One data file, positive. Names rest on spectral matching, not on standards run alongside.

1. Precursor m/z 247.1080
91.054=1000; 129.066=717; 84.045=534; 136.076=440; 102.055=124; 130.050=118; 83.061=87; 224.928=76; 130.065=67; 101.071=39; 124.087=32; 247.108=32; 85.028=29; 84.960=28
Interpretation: [M+H]+ of Antineoplaston A10 (C13H14N2O3); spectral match. O=C1CCC(NC(=O)Cc2ccccc2)C(=O)N1. Compound class: Organic acids and derivatives / Carboxylic acids and derivatives. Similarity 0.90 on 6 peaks. Retention time: 503 s.
Peaks: 247.108 C13H15N2O3+ (precursor) | 136.076 C8H10NO+ from *NC(=O)Cc1ccccc1 | 129.066 C5H9N2O2+ from *NC1CCC(=O)NC1=O | 101.071 C4H9N2O+ | 91.054 C7H7+ benzyl/tropylium | 84.045 C4H6NO+ | 83.061 C4H7N2+

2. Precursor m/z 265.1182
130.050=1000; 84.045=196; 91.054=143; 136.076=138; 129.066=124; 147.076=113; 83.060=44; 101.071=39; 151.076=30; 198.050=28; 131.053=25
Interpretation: Neutral formula C13H16N2O4 ([M+H]+); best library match Phenylacetylglutamine, SMILES NC(=O)CCC(NC(=O)Cc1ccccc1)C(=O)O. Class: Organic acids and derivatives > Carboxylic acids and derivatives. Retention time: 498 s.
Peaks: 147.076 C5H11N2O3+ from *NC(CCC(N)=O)C(=O)O | 136.076 C8H10NO+ from *NC(=O)Cc1ccccc1 | 130.050 C5H8NO3+ from *C(CCC(N)=O)C(=O)O | 129.066 C5H9N2O2+ | 101.071 C4H9N2O+ | 91.054 C7H7+ benzyl/tropylium | 84.045 C4H6NO+ | 83.060 C4H7N2+

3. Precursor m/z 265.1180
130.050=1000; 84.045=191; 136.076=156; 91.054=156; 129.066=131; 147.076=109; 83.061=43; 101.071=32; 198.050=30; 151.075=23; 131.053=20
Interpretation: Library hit: Phenylacetylglutamine; C13H16N2O4; [M+H]+; NC(=O)CCC(NC(=O)Cc1ccccc1)C(=O)O. No standard was run, so an isomer is possible. Class: Organic acids and derivatives > Carboxylic acids and derivatives. Retention time: 478 s.
Peaks: 147.076 C5H11N2O3+ from *NC(CCC(N)=O)C(=O)O | 136.076 C8H10NO+ from *NC(=O)Cc1ccccc1 | 130.050 C5H8NO3+ from *C(CCC(N)=O)C(=O)O | 129.066 C5H9N2O2+ | 101.071 C4H9N2O+ | 91.054 C7H7+ benzyl/tropylium | 84.045 C4H6NO+ | 83.061 C4H7N2+

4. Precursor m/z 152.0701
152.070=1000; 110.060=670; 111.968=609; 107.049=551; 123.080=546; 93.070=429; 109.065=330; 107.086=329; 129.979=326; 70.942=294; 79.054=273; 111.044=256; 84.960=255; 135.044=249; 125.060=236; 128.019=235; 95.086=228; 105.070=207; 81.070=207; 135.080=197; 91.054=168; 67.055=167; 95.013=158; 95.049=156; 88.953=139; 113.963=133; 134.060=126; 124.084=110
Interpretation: Ion formula C8H10NO2+; adduct and structure open. Retention time: 510 s.
Peaks: 152.070 C8H10NO2+ (precursor) | 135.044 C8H7O2+ | 134.060 C8H8NO+ | 125.060 C7H9O2+ | 111.044 C6H7O2+ | 110.060 C6H8NO+ | 109.065 C7H9O+ | 107.049 C7H7O+ | 95.049 C6H7O+ | 95.013 C5H3O2+ | 93.070 C7H9+ | 91.054 C7H7+ | 81.070 C6H9+ | 79.054 C6H7+ | 67.055 C5H7+

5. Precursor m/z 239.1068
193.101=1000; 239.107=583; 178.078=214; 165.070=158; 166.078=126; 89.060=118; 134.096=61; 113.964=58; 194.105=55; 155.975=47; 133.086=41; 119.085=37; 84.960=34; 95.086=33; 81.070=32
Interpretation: Ion C16H15O2+, likely [M+H]+ of C16H14O2; structure open. Retention time: 480 s.
Peaks: 239.107 C16H15O2+ (precursor) | 193.101 C15H13+ | 178.078 C14H10+• | 166.078 C13H10+• | 165.070 C13H9+
Ranked candidates: 13% Cicloprofen, CC(C(=O)O)c1ccc2c(c1)Cc1ccccc1-2 as [M+H]+ | 5% 2-[4-[hydroxy(phenyl)methyl]phenyl]propanoic acid, CC(C(=O)O)c1ccc(C(O)c2ccccc2)cc1 as [M+H-H2O]+ | 82% other

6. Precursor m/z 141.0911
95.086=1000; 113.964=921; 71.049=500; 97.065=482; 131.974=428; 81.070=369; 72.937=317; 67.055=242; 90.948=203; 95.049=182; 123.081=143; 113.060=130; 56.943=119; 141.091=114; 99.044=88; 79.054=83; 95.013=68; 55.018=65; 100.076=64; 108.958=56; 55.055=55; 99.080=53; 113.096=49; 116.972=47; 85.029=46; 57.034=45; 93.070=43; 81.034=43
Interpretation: Ion formula C8H13O2+; adduct and structure open. Retention time: 512 s.
Peaks: 141.091 C8H13O2+ (precursor) | 123.081 C8H11O+ | 113.096 C7H13O+ | 113.060 C6H9O2+ | 99.080 C6H11O+ | 99.044 C5H7O2+ | 97.065 C6H9O+ | 95.086 C7H11+ | 95.049 C6H7O+ | 93.070 C7H9+ | 85.029 C4H5O2+ | 81.070 C6H9+ | 81.034 C5H5O+ | 79.054 C6H7+ | 71.049 C4H7O+ | 67.055 C5H7+ | 57.034 C3H5O+ | 55.055 C4H7+ | 55.018 C3H3O+

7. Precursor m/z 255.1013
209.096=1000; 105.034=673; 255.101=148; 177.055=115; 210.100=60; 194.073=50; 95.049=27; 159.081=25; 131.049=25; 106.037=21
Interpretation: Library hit: Ketoprofen; C16H14O3; [M+H]+; CC(C(=O)O)c1cccc(C(=O)c2ccccc2)c1. Stereochemistry is not determined. Class: Benzene and substituted derivatives. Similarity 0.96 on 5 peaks. Retention time: 515 s.
Peaks: 255.101 C16H15O3+ (precursor) | 209.096 C15H13O+ | 177.055 C10H9O3+ from *C(=O)c1cccc(C(C)C(=O)O)c1 | 131.049 C9H7O+ | 105.034 C7H5O+ benzoyl

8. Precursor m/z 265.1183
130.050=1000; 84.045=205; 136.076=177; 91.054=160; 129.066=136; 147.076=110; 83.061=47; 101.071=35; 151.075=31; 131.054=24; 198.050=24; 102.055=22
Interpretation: [M+H]+, C13H16N2O4, NC(=O)CCC(NC(=O)Cc1ccccc1)C(=O)O, Phenylacetylglutamine [level 2]. Belongs to Organic acids and derivatives > Carboxylic acids and derivatives. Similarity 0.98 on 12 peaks. Retention time: 508 s.
Peaks: 147.076 C5H11N2O3+ from *NC(CCC(N)=O)C(=O)O | 136.076 C8H10NO+ from *NC(=O)Cc1ccccc1 | 130.050 C5H8NO3+ from *C(CCC(N)=O)C(=O)O | 129.066 C5H9N2O2+ | 102.055 C4H8NO2+ | 101.071 C4H9N2O+ | 91.054 C7H7+ benzyl/tropylium | 84.045 C4H6NO+ | 83.061 C4H7N2+

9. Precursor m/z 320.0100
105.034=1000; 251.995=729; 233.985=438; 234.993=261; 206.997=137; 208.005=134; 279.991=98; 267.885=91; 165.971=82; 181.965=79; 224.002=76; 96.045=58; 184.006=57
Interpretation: Unknown. Retention time: 493 s.

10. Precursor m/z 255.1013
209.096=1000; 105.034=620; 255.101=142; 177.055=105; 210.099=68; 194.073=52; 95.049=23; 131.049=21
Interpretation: [M+H]+ of Ketoprofen (C16H14O3); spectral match. CC(C(=O)O)c1cccc(C(=O)c2ccccc2)c1. Belongs to Benzenoids / Benzene and substituted derivatives. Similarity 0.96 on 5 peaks. Retention time: 483 s.
Peaks: 255.101 C16H15O3+ (precursor) | 209.096 C15H13O+ | 177.055 C10H9O3+ from *C(=O)c1cccc(C(C)C(=O)O)c1 | 131.049 C9H7O+ | 105.034 C7H5O+ benzoyl

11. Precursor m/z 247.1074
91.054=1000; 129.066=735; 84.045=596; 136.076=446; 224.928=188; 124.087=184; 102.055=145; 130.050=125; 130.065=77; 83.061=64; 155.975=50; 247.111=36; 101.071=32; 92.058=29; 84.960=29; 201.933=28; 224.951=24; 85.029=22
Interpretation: [M+H]+ of Antineoplaston A10 (C13H14N2O3); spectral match. O=C1CCC(NC(=O)Cc2ccccc2)C(=O)N1. Class: Organic acids and derivatives > Carboxylic acids and derivatives. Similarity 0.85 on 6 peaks. Retention time: 483 s.
Peaks: 136.076 C8H10NO+ from *NC(=O)Cc1ccccc1 | 129.066 C5H9N2O2+ from *NC1CCC(=O)NC1=O | 101.071 C4H9N2O+ | 91.054 C7H7+ benzyl/tropylium | 84.045 C4H6NO+ | 83.061 C4H7N2+

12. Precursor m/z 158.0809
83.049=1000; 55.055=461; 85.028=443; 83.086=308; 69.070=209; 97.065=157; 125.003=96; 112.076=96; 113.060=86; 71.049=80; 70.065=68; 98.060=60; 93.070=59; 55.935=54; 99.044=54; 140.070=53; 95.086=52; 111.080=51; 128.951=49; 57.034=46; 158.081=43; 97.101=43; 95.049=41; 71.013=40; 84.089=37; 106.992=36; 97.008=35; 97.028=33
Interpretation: Ion formula C7H12NO3+; adduct and structure open. Retention time: 515 s.
Peaks: 158.081 C7H12NO3+ (precursor) | 140.070 C7H10NO2+ | 113.060 C6H9O2+ | 112.076 C6H10NO+ | 99.044 C5H7O2+ | 98.060 C5H8NO+ | 97.065 C6H9O+ | 95.049 C6H7O+ | 85.028 C4H5O2+ | 83.086 C6H11+ | 83.049 C5H7O+ | 71.049 C4H7O+ | 71.013 C3H3O2+ | 70.065 C4H8N+ | 69.070 C5H9+ | 57.034 C3H5O+ | 55.055 C4H7+

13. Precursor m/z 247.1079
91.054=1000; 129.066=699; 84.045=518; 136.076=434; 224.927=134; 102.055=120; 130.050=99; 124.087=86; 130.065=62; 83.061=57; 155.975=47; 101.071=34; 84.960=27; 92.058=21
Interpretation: [M+H]+, C13H14N2O3, O=C1CCC(NC(=O)Cc2ccccc2)C(=O)N1, Antineoplaston A10 [level 2] Stereochemistry is not determined. Compound class: Organic acids and derivatives > Carboxylic acids and derivatives. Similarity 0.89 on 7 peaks. Retention time: 493 s.
Peaks: 136.076 C8H10NO+ from *NC(=O)Cc1ccccc1 | 129.066 C5H9N2O2+ from *NC1CCC(=O)NC1=O | 101.071 C4H9N2O+ | 91.054 C7H7+ benzyl/tropylium | 84.045 C4H6NO+ | 83.061 C4H7N2+

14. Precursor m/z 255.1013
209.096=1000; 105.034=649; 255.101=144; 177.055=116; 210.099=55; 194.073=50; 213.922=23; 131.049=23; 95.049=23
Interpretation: [M+H]+, C16H14O3, CC(C(=O)O)c1cccc(C(=O)c2ccccc2)c1, Ketoprofen [level 2] Regioisomers cannot be ruled out by MS2. (Benzenoids / Benzene and substituted derivatives). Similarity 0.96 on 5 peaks. Retention time: 504 s.
Peaks: 255.101 C16H15O3+ (precursor) | 209.096 C15H13O+ | 177.055 C10H9O3+ from *C(=O)c1cccc(C(C)C(=O)O)c1 | 131.049 C9H7O+ | 105.034 C7H5O+ benzoyl

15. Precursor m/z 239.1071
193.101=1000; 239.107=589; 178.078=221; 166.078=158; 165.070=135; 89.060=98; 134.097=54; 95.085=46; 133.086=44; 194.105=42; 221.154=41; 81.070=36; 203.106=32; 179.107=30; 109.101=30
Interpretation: Ion C16H15O2+, likely [M+H]+ of C16H14O2; structure open. Retention time: 491 s.
Peaks: 239.107 C16H15O2+ (precursor) | 193.101 C15H13+ | 178.078 C14H10+• | 166.078 C13H10+• | 165.070 C13H9+
Ranked candidates: 13% Cicloprofen, CC(C(=O)O)c1ccc2c(c1)Cc1ccccc1-2 as [M+H]+ | 5% 2-[4-[hydroxy(phenyl)methyl]phenyl]propanoic acid, CC(C(=O)O)c1ccc(C(O)c2ccccc2)cc1 as [M+H-H2O]+ | 82% other

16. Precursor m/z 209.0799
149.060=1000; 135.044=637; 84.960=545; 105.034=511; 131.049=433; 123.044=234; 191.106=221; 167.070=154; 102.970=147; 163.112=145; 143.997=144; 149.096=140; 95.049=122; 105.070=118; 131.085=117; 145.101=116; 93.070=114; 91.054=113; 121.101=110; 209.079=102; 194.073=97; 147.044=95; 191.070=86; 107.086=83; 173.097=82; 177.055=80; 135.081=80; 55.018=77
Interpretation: Ion formula C11H13O4+; adduct and structure open. Retention time: 502 s.
Peaks: 209.079 C11H13O4+ (precursor) | 191.070 C11H11O3+ | 177.055 C10H9O3+ | 167.070 C9H11O3+ | 149.060 C9H9O2+ | 147.044 C9H7O2+ | 135.081 C9H11O+ | 135.044 C8H7O2+ | 131.085 C10H11+ | 131.049 C9H7O+ | 123.044 C7H7O2+ | 121.101 C9H13+ | 107.086 C8H11+ | 105.070 C8H9+ | 105.034 C7H5O+ | 95.049 C6H7O+ | 93.070 C7H9+ | 91.054 C7H7+ | 55.018 C3H3O+

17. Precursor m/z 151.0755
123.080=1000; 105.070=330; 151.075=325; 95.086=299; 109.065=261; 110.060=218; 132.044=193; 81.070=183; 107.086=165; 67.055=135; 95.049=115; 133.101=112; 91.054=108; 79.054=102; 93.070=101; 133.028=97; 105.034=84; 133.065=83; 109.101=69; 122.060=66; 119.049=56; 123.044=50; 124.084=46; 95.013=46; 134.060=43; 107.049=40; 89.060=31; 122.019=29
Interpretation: Ion formula C9H11O2+; adduct and structure open. May be an in-source fragment. Retention time: 511 s.
Peaks: 151.075 C9H11O2+ (precursor) | 133.065 C9H9O+ | 123.080 C8H11O+ | 123.044 C7H7O2+ | 119.049 C8H7O+ | 109.065 C7H9O+ | 107.086 C8H11+ | 105.070 C8H9+ | 105.034 C7H5O+ | 95.086 C7H11+ | 95.049 C6H7O+ | 95.013 C5H3O2+ | 93.070 C7H9+ | 91.054 C7H7+ | 81.070 C6H9+ | 79.054 C6H7+ | 67.055 C5H7+

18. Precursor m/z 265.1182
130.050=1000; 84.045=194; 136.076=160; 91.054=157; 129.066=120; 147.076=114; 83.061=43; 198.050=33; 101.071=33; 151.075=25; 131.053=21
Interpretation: C13H16N2O4, seen as [M+H]+. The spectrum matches Phenylacetylglutamine, NC(=O)CCC(NC(=O)Cc1ccccc1)C(=O)O (MSI level 2). Regioisomers cannot be ruled out by MS2. Class: Organic acids and derivatives / Carboxylic acids and derivatives. Retention time: 488 s.
Peaks: 147.076 C5H11N2O3+ from *NC(CCC(N)=O)C(=O)O | 136.076 C8H10NO+ from *NC(=O)Cc1ccccc1 | 130.050 C5H8NO3+ from *C(CCC(N)=O)C(=O)O | 129.066 C5H9N2O2+ | 101.071 C4H9N2O+ | 91.054 C7H7+ benzyl/tropylium | 84.045 C4H6NO+ | 83.061 C4H7N2+

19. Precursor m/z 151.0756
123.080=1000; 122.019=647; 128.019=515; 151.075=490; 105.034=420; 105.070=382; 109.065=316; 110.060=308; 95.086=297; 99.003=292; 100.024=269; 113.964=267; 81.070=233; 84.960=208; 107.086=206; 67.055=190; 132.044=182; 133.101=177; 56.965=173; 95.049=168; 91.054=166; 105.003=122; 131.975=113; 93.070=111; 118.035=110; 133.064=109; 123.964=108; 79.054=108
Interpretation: Ion formula C9H11O2+; adduct and structure open. May be an in-source fragment. Retention time: 500 s.
Peaks: 151.075 C9H11O2+ (precursor) | 133.064 C9H9O+ | 123.080 C8H11O+ | 109.065 C7H9O+ | 107.086 C8H11+ | 105.070 C8H9+ | 105.034 C7H5O+ | 95.086 C7H11+ | 95.049 C6H7O+ | 93.070 C7H9+ | 91.054 C7H7+ | 81.070 C6H9+ | 79.054 C6H7+ | 67.055 C5H7+

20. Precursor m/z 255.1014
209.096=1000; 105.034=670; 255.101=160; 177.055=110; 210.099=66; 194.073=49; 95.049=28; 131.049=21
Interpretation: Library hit: Ketoprofen; C16H14O3; [M+H]+; CC(C(=O)O)c1cccc(C(=O)c2ccccc2)c1. No standard was run, so an isomer is possible. Compound class: Benzenoids / Benzene and substituted derivatives. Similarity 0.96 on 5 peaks. Retention time: 494 s.
Peaks: 255.101 C16H15O3+ (precursor) | 209.096 C15H13O+ | 177.055 C10H9O3+ from *C(=O)c1cccc(C(C)C(=O)O)c1 | 131.049 C9H7O+ | 105.034 C7H5O+ benzoyl

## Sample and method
Organism: Homo sapiens
Instrument: Q Exactive
Preparation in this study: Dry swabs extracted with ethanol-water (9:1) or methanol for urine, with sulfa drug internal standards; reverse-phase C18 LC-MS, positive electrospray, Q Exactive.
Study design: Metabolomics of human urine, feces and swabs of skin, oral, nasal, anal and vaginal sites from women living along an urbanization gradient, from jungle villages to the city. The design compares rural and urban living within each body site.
Material: urine
Clinical group: healthy
Extract: methanol
Method: C18 positive ESI, Q Exactive
Project: Amerindians UrbanizationGradient
